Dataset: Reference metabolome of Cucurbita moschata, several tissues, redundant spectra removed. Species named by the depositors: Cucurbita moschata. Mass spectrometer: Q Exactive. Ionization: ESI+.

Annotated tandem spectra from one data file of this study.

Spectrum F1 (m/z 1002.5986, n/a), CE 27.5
625.4439 [50]; 607.4356 [60]; 333.2417 [42]; 259.2058 [44] [C18H27O+]; 133.1011 [47] [C10H13+]; 131.0856 [49] [C10H11+]; 119.0857 [65] [C9H11+]; 107.0858 [51] [C8H11+]; 105.0702 [78] [C8H9+]; 95.0860 [54] [C7H11+]; 93.0703 [83] [C7H9+]; 91.0547 [100] [C7H7+]; 81.0705 [81] [C6H9+]; 79.0548 [72] [C6H7+]
Annotation: Ion formula probably C51H88NO18+. Confidence 0.63.

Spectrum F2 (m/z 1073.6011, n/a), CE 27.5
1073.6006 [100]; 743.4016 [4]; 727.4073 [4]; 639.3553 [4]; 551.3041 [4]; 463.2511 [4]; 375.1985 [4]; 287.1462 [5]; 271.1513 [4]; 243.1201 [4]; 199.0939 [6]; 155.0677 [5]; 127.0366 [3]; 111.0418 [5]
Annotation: Unknown.

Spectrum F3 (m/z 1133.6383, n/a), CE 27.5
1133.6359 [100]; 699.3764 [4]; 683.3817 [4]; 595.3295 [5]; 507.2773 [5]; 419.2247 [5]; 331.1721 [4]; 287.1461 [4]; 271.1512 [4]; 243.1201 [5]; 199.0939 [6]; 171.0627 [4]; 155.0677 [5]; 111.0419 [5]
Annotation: No confident match or formula.

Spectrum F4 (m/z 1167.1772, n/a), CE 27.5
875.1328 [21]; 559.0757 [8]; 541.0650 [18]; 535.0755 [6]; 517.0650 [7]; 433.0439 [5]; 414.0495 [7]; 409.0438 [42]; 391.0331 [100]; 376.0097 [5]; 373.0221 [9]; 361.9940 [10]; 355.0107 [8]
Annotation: No confident match or formula.
